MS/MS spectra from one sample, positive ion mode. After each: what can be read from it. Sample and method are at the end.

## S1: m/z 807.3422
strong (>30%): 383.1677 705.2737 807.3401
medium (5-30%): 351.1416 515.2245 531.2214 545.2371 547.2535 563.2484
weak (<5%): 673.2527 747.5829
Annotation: Not annotated. RT 7.0 min.

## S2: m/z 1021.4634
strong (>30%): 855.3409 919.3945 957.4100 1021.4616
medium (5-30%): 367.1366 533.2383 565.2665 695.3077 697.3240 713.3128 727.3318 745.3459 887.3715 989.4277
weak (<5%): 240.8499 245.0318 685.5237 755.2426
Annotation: Not annotated. RT 7.0 min.

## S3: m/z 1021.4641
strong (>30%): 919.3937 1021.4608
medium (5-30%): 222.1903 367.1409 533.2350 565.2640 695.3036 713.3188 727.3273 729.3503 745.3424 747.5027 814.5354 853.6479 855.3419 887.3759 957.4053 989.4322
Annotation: No annotation. RT 7.1 min.

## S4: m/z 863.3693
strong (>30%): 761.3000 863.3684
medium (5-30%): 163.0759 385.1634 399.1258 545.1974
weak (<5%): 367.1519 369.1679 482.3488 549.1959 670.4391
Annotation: No annotation. RT 7.1 min.

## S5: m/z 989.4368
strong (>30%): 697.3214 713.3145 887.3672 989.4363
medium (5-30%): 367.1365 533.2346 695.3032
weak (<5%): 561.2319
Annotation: No annotation. RT 7.2 min.

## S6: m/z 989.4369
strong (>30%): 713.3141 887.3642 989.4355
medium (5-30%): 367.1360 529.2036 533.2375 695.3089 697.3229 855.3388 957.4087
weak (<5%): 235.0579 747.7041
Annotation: Unknown. RT 7.3 min.

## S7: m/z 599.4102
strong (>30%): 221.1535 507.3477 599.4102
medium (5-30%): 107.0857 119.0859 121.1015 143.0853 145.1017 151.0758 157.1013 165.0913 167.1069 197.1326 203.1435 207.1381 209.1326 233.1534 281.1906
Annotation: Fragment formulas: 507.3477 C33H47O4+, 233.1534 C15H21O2+, 221.1535 C14H21O2+, 107.0857 C8H11+. The ion is C40H55O4+. Class: Prenol lipids. Estimated probability 0.99. RT 7.3 min.

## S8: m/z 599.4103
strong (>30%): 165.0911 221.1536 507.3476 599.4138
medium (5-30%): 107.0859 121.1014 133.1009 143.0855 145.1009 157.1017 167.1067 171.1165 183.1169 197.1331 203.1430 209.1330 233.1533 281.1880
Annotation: Assigned ions: 507.3476 C33H47O4+, 233.1533 C15H21O2+, 221.1536 C14H21O2+, 107.0859 C8H11+. The ion is C40H55O4+. Class: Prenol lipids. Estimated probability 0.99. RT 7.3 min.

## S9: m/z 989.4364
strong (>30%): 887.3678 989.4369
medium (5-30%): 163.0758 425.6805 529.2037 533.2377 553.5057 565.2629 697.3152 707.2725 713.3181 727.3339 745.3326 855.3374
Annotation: No annotation. RT 7.3 min.

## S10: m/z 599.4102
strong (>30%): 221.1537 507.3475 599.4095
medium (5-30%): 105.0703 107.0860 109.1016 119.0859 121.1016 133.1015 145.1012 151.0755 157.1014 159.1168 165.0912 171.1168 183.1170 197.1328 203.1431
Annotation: Fragments: 507.3475 C33H47O4+, 221.1537 C14H21O2+. The ion is C40H55O4+. Class: Prenol lipids. Estimated probability 0.99. RT 7.4 min.

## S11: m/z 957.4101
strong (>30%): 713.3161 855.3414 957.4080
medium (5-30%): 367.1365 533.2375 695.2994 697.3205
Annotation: Unknown. RT 7.4 min.

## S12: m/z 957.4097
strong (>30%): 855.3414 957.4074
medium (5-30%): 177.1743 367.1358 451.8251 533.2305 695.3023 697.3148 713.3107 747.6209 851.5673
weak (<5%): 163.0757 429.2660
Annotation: Unassigned. RT 7.4 min.

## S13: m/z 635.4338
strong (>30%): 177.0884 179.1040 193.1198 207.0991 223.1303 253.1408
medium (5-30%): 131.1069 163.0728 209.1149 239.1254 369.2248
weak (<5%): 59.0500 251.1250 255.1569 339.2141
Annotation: No confident match or formula. RT 7.5 min.

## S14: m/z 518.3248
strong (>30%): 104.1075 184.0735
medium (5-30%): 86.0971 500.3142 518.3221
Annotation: Fragments: 184.0735 C5H15NO4P+, 104.1075 C5H14NO+. Fragments are those of a lysophosphatidylcholine. Mass fits LPC 18:3, C26H48NO7P, as [M+H]+. RT 7.6 min.

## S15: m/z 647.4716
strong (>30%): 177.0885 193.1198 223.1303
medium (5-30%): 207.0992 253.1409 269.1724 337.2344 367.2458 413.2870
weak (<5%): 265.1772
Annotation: Not annotated. RT 7.7 min.

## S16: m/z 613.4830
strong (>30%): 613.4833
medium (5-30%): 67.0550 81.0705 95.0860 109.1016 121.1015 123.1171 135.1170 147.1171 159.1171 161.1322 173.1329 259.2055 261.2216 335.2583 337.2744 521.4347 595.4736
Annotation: Peaks explained: 335.2583 C21H35O3+, 261.2216 C18H29O+. Ion C39H65O5+, likely [M+H]+ of C39H64O5; structure open. Class: Glycerolipids. Estimated probability 0.98. RT 7.7 min.

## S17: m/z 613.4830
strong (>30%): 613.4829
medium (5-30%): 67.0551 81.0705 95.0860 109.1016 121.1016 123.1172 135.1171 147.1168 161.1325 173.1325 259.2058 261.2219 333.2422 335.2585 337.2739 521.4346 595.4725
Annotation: Main product ions: 335.2585 C21H35O3+, 261.2219 C18H29O+, 95.0860 C7H11+. Ion C39H65O5+, likely [M+H]+ of C39H64O5; structure open. Class: Glycerolipids. Estimated probability 0.98. RT 7.7 min.

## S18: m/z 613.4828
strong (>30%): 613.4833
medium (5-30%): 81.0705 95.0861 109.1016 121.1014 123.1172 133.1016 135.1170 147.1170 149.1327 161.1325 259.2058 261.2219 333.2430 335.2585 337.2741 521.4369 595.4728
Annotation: Fragments: 335.2585 C21H35O3+, 261.2219 C18H29O+, 95.0861 C7H11+. Ion C39H65O5+, likely [M+H]+ of C39H64O5; structure open. Class: Glycerolipids. Estimated probability 0.98. RT 7.7 min.

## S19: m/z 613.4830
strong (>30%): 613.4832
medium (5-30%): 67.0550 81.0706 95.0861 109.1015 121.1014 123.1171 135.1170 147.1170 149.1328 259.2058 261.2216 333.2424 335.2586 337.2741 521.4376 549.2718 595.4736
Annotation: Fragment formulas: 335.2586 C21H35O3+, 95.0861 C7H11+. Ion C39H65O5+, likely [M+H]+ of C39H64O5; structure open. Class: Glycerolipids. Estimated probability 0.91. RT 7.8 min.

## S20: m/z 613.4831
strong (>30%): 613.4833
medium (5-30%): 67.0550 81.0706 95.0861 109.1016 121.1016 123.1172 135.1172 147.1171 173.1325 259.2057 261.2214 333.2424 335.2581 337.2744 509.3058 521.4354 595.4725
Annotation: Fragment formulas: 335.2581 C21H35O3+, 109.1016 C8H13+, 95.0861 C7H11+. Ion C39H65O5+, likely [M+H]+ of C39H64O5; structure open. Class: Glycerolipids. Estimated probability 0.97. RT 7.8 min.

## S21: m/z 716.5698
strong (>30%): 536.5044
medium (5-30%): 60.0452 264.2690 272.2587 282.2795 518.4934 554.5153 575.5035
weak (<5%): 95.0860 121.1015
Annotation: Main product ions: 536.5044 C34H66NO3+, 282.2795 C18H36NO+, 272.2587 C16H34NO2+. Level 3: related to HexCer 34:0;O4, with -H2O (-18.0106 Da). Ion formula C40H78NO9+. The formula is firmer than the structure. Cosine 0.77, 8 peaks. RT 7.8 min.

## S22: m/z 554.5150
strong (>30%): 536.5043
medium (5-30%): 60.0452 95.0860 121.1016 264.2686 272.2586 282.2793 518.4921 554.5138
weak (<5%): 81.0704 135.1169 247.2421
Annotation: Fragment formulas: 536.5043 C34H66NO3+, 282.2793 C18H36NO+. The ion is C34H68NO4+. Class: Sphingolipids. Estimated probability 1.00. Co-elutes with S21, which gives this ion as a fragment: possibly formed in the source. RT 7.8 min.

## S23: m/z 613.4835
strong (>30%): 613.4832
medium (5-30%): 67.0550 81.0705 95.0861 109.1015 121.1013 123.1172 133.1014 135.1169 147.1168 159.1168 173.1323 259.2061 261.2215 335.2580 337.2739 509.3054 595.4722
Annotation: Assigned ions: 337.2739 C21H37O3+, 335.2580 C21H35O3+, 261.2215 C18H29O+, 259.2061 C18H27O+, 95.0861 C7H11+, 81.0705 C6H9+. Ion C39H65O5+, likely [M+H]+ of C39H64O5; structure open. Class: Glycerolipids. Estimated probability 0.98. RT 7.8 min.

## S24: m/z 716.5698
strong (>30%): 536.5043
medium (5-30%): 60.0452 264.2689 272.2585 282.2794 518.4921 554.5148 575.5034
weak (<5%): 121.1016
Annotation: Fragment formulas: 536.5043 C34H66NO3+, 282.2794 C18H36NO+, 272.2585 C16H34NO2+, 264.2689 C18H34N+. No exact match. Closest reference: HexCer 34:0;O4 ([M+H]+ 734.5777), shifted by -18.0106 (-H2O). Ion formula C40H78NO9+. The formula is firmer than the structure. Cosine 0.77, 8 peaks. RT 7.8 min.

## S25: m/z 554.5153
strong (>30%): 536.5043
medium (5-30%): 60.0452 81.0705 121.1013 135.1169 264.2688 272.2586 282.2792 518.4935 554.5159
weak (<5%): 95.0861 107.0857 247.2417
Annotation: Main product ions: 536.5043 C34H66NO3+, 282.2792 C18H36NO+, 264.2688 C18H34N+, 60.0452 C2H6NO+. The ion is C34H68NO4+. Class: Sphingolipids. Estimated probability 1.00. RT 7.8 min.

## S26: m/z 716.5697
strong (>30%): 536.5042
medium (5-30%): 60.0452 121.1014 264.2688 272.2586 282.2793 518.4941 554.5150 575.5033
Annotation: Assigned ions: 536.5042 C34H66NO3+, 282.2793 C18H36NO+. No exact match. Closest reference: HexCer 34:0;O4 ([M+H]+ 734.5777), shifted by -18.0106 (-H2O). Ion formula C40H78NO9+. Treat the relationship as a lead only. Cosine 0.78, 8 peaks. RT 7.8 min.

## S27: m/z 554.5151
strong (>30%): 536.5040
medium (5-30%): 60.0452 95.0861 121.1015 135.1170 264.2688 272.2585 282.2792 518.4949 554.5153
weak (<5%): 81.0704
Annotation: Fragments: 536.5040 C34H66NO3+, 518.4949 C34H64NO2+, 282.2792 C18H36NO+, 272.2585 C16H34NO2+, 264.2688 C18H34N+, 60.0452 C2H6NO+. The ion is C34H68NO4+. Class: Sphingolipids. Estimated probability 1.00. RT 7.8 min.

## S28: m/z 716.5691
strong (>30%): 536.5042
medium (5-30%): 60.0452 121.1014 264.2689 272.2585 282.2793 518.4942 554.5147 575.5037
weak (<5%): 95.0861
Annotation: Main product ions: 536.5042 C34H66NO3+, 282.2793 C18H36NO+, 272.2585 C16H34NO2+, 264.2689 C18H34N+. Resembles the [M+H]+ spectrum of HexCer 34:0;O4 (m/z 734.5777); the precursor differs by -H2O. Ion formula C40H78NO9+. Treat the relationship as a lead only. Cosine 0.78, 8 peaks. RT 7.8 min.

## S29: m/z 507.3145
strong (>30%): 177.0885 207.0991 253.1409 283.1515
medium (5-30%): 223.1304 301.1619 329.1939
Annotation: No confident match or formula. RT 7.8 min.

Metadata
Organism or sample type: Penstemon hirsutus
Acquired on: Orbitrap Fusion
Material: leaf
Setting: botanical garden, adult live plants
Study: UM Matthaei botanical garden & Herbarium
